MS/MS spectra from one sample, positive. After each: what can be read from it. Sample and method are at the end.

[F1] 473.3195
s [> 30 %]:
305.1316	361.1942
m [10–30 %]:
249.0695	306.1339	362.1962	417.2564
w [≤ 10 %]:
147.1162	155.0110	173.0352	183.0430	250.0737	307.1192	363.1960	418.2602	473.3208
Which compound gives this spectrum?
Ion C29H46O3P+, likely [M+H]+ of C29H45O3P; structure open. Class: Benzene and substituted derivatives. Elutes at 9.8 min.
Ranked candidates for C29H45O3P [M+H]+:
CC(C)(C)c1ccc(OP(C)(=O)Oc2ccc(C(C)(C)C)cc2C(C)(C)C)c(C(C)(C)C)c1: 25%
bis(2,4-ditert-butylphenyl) methyl phosphite, COP(Oc1ccc(C(C)(C)C)cc1C(C)(C)C)Oc1ccc(C(C)(C)C)cc1C(C)(C)C: 14%
Cc1cc(C(C)(C)C)c(OP(O)Oc2ccc(C(C)(C)C)cc2C(C)(C)C)c(C(C)(C)C)c1: 11%
none of these: 50%

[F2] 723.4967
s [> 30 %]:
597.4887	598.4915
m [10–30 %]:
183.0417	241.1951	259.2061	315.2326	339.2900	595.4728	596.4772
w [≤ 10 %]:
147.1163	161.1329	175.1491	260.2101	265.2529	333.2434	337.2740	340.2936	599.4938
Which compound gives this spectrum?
Ion C41H72O8P+, likely [M+H]+ of C41H71O8P; structure open. Elutes at 10.5 min.
Ranked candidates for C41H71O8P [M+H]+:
CCC=CCC=CCC=CCCCCCCCC(=O)OC(COC(=O)CCCCCCCC=CCC=CCCCCC)COP(=O)(O)OCC: 49%
CCC=CCC=CCC=CCCCCCCCCCC(=O)OC(COC(=O)CCCCCCCC=CCC=CCCC)COP(=O)(O)OCC: 7%
none of these: 44%

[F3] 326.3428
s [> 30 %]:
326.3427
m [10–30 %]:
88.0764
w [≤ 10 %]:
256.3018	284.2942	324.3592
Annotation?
The ion is C21H44NO+. Elutes at 9.7 min.
Ranked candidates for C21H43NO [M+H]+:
N-propan-2-yloctadecanamide, CCCCCCCCCCCCCCCCCC(=O)NC(C)C: 22%
16-methyl-N-propan-2-ylheptadecanamide, CC(C)CCCCCCCCCCCCCCC(=O)NC(C)C: 6%
none of these: 72%

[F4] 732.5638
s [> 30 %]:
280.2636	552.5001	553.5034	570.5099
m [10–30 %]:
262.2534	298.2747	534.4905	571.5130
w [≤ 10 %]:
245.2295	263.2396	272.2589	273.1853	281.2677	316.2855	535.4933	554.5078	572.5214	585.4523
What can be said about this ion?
Ion C40H78NO10+, likely [M+H]+ of C40H77NO10; structure open. Class: Sphingolipids. Elutes at 9.7 min.

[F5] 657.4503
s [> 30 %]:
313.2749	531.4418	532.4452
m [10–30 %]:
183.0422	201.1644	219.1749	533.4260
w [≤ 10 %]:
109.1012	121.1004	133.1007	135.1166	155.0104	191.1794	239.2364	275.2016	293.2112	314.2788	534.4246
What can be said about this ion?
Ion C36H66O8P+, likely [M+H]+ of C36H65O8P; structure open. Class: Glycerophospholipids. Elutes at 10.1 min.
Ranked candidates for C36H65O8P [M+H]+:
CCC=CCC=CCC=CCCCCC(=O)OC(COC(=O)CCCCCCCCCCCCCCC)COP(=O)(O)OCC (in silico): 13%
CCC=CCC=CCC=CCCCCCC(=O)OC(COC(=O)CCCCCCCCCCCCCC)COP(=O)(O)OCC: 12%
none of these: 75%

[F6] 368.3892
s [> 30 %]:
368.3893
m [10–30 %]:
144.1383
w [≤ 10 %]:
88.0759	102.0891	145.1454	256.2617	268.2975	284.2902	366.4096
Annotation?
Ion C24H50NO+, likely [M+H]+ of C24H49NO; structure open. Elutes at 10.4 min.
Ranked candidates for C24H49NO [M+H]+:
N-hexadecyloctanamide, CCCCCCCCCCCCCCCCNC(=O)CCCCCCC: 45%
none of these: 55%

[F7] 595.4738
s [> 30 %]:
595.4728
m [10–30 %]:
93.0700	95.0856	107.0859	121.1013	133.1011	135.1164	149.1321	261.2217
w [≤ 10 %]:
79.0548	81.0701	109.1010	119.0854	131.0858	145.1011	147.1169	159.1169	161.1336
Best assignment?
Formula only (level 4): ion C39H63O4+; adduct uncertain. May be an in-source fragment of F2. Elutes at 10.5 min.

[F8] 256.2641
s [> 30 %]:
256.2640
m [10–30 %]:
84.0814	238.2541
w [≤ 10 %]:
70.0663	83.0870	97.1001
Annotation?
Ion C16H34NO+, likely [M+H]+ of C16H33NO; structure open. Elutes at 9.3 min.
Ranked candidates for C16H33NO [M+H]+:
1-aminohexadec-3-en-2-ol, CCCCCCCCCCCCC=CC(O)CN: 9%
2-(tetradec-1-enylamino)ethanol, CCCCCCCCCCCCC=CNCCO: 3%
none of these: 88%

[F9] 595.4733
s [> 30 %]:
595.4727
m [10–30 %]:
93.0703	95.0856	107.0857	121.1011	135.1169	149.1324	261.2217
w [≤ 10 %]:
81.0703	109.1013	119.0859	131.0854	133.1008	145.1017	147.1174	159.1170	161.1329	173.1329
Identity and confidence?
Level 4: C39H63O4+. Elutes at 10.5 min.

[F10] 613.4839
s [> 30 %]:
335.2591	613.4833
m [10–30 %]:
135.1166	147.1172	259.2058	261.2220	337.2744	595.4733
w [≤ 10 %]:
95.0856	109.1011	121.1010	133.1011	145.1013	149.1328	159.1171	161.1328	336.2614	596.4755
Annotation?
Ion C39H65O5+, likely [M+H]+ of C39H64O5; structure open. Class: Glycerolipids. Elutes at 10.2 min.

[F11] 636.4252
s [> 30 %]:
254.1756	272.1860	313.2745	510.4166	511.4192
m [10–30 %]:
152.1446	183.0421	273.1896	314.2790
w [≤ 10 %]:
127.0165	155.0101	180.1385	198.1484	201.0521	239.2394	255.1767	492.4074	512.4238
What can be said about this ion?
Ion C32H63NO9P+, likely [M+H]+ of C32H62NO9P; structure open. Class: Glycerophospholipids. Elutes at 9.4 min.

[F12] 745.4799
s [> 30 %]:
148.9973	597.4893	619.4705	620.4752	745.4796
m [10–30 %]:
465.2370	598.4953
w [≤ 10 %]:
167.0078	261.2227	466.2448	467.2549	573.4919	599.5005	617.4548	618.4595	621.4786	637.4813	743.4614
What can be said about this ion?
Ion C41H71NaO8P+, likely [M+Na]+ of C41H71O8P; structure open. Class: Glycerophospholipids. Elutes at 11.1 min.
Ranked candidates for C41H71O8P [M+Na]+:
CCC=CCC=CCC=CCCCCCCCC(=O)OC(COC(=O)CCCCCCCC=CCC=CCCCCC)COP(=O)(O)OCC: 30%
none of these: 70%

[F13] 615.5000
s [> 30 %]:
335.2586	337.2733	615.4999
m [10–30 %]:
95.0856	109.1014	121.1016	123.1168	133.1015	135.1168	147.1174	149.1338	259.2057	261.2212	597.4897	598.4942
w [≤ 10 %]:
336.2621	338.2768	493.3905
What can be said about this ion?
Ion formula probably C39H67O5+. Elutes at 10.0 min.

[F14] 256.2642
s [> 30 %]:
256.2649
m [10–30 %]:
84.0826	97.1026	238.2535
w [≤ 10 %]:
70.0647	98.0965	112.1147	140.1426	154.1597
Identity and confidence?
Ion C16H34NO+, likely [M+H]+ of C16H33NO; structure open. Elutes at 9.2 min.

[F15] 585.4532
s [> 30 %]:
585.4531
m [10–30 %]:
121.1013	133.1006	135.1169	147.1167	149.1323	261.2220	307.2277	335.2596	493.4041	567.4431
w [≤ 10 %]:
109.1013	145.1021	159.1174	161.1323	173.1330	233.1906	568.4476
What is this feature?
The ion is C37H61O5+. Elutes at 9.8 min.

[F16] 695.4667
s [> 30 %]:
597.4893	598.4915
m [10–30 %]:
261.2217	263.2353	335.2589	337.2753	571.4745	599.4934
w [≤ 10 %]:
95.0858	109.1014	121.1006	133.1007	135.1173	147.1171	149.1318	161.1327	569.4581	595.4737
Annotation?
Ion C39H68O8P+, likely [M+H]+ of C39H67O8P; structure open. Class: Glycerophospholipids. Elutes at 10.6 min.

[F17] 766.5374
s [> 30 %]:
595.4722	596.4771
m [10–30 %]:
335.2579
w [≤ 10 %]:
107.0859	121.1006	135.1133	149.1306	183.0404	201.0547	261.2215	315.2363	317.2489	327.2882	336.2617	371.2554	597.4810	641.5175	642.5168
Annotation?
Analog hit: PE 36:6 | [M+H]+ | delta +30.0470 | +C2H6. Ion C43H77NO8P+, neutral C43H76NO8P. The link is tentative. Elutes at 10.6 min.

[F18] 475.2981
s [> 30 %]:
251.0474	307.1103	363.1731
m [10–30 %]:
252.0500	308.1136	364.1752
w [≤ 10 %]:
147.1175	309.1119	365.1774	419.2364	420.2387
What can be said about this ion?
Ion C28H44O4P+, likely [M+H]+ of C28H43O4P; structure open. Class: Organic phosphoric acids and derivatives. Elutes at 8.4 min.
Ranked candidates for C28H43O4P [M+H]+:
bis(2,4-ditert-butylphenyl) hydrogen phosphate, CC(C)(C)c1ccc(OP(=O)(O)Oc2ccc(C(C)(C)C)cc2C(C)(C)C)c(C(C)(C)C)c1: 30%
bis(2,6-ditert-butylphenyl) hydrogen phosphate, CC(C)(C)c1cccc(C(C)(C)C)c1OP(=O)(O)Oc1c(C(C)(C)C)cccc1C(C)(C)C: 7%
CC(C)(C)CC(C)(C)c1ccc(OP(=O)(O)Oc2ccc(C(C)(C)CC(C)(C)C)cc2)cc1: 4%
bis(3,5-ditert-butylphenyl) hydrogen phosphate, CC(C)(C)c1cc(OP(=O)(O)Oc2cc(C(C)(C)C)cc(C(C)(C)C)c2)cc(C(C)(C)C)c1: 3%
none of these: 56%

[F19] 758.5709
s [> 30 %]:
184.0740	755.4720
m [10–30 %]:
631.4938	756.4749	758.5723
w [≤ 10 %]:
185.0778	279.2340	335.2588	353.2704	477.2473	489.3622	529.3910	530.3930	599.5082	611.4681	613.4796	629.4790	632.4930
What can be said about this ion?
phosphatidylcholine; PC 34:2; C42H80NO8P; [M+H]+. Only the total of carbons and double bonds is known. Elutes at 9.6 min.

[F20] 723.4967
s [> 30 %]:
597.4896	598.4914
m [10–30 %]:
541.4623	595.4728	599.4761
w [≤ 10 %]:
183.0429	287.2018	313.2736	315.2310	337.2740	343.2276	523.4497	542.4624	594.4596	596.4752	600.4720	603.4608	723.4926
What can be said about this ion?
Ion C41H72O8P+, likely [M+H]+ of C41H71O8P; structure open. Class: Glycerophospholipids. Elutes at 10.3 min.
Ranked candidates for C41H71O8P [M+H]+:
CCC=CCC=CCC=CCCCCCCCC(=O)OC(COC(=O)CCCCCCCC=CCC=CCCCCC)COP(=O)(O)OCC: 49%
CCC=CCC=CCC=CCCCCCCCCCC(=O)OC(COC(=O)CCCCCCCC=CCC=CCCC)COP(=O)(O)OCC: 7%
none of these: 44%

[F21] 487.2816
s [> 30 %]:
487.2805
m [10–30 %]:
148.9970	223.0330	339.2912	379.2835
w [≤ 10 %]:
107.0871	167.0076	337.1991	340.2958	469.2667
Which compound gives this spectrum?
Ion C23H45NaO7P+, likely [M+Na]+ of C23H45O7P; structure open. Class: Glycerophospholipids. Elutes at 8.1 min.
Ranked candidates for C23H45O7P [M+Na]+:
CCCCCCCCC=CCCCCCCCC(=O)OCC(O)COP(=O)(O)OCC: 45%
CCCCCCCCC=CCCCCCCCC(=O)OCC(O)COP(=O)(OC)OC: 25%
none of these: 30%

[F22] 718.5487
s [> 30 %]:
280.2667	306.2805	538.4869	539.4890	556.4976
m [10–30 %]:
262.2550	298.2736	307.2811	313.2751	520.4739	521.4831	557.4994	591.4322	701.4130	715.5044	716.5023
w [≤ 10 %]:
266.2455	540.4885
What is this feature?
Ion C39H76NO10+, likely [M+H]+ of C39H75NO10; structure open. Elutes at 9.4 min.

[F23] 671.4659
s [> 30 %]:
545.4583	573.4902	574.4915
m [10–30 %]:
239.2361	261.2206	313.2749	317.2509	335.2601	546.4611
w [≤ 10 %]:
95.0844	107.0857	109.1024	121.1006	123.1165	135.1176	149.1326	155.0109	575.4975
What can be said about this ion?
Ion C37H68O8P+, likely [M+H]+ of C37H67O8P; structure open. Class: Glycerophospholipids. Elutes at 11.1 min.

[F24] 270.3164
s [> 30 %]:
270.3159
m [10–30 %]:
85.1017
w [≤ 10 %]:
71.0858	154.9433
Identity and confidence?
The ion is C18H40N+. Elutes at 8.8 min.

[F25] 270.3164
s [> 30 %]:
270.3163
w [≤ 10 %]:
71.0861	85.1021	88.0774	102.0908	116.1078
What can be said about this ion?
The ion is C18H40N+. Class: Organonitrogen compounds. Elutes at 8.7 min.

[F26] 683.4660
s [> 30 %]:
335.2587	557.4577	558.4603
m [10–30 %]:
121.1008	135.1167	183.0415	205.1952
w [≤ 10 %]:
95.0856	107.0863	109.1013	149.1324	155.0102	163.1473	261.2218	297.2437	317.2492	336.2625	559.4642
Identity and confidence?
Ion C38H68O8P+, likely [M+H]+ of C38H67O8P; structure open. Class: Glycerophospholipids. Elutes at 11.0 min.
Ranked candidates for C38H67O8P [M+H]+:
CCC=CCC=CCC=CCCCCCCCC(=O)OC(COC(=O)CCCCCCCC=CCCCCC)COP(=O)(O)OCC: 30%
CCC=CCC=CCC=CCCCCCCCCCC(=O)OC(COC(=O)CCCCCCCC=CCCC)COP(=O)(O)OCC: 3%
none of these: 67%

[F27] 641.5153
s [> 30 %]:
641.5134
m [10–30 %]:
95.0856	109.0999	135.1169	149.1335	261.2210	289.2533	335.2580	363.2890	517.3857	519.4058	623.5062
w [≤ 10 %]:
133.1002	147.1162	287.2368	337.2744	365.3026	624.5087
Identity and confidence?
Ion C41H69O5+, likely [M+H]+ of C41H68O5; structure open. Class: Glycerolipids. Elutes at 10.1 min.

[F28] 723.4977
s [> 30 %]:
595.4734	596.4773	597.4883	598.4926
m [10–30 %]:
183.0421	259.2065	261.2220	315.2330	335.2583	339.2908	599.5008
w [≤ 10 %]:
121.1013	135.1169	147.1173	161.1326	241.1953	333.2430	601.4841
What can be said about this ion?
Ion C41H72O8P+, likely [M+H]+ of C41H71O8P; structure open. Elutes at 10.5 min.
Ranked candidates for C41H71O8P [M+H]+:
CCC=CCC=CCC=CCCCCCCCC(=O)OC(COC(=O)CCCCCCCC=CCC=CCCCCC)COP(=O)(O)OCC: 47%
none of these: 53%

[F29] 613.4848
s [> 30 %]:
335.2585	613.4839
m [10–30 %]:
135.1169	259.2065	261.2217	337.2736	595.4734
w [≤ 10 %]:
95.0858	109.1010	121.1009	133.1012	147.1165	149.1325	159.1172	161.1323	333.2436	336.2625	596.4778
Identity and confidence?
Ion C39H65O5+, likely [M+H]+ of C39H64O5; structure open. Class: Glycerolipids. Elutes at 9.6 min.

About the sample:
Source given for the study: food metagenome
Mass spectrometer: maXis
Preparation in this study: Samples extracted in ethanol following FoodOmics protocols; C18 reversed-phase UHPLC with Bruker maXis Impact QTOF, positive polarity, LC-MS and LC-MS/MS.
Method: C18 RP-UHPLC, maXis Impact QTOF, positive mode
Treatment: raw
Extract: ethanol
Material: brussel sprout
Data set: Qiime2 Metabolomics Plugin - Tutorial - Categorical Data
Keywords: categorical data, food
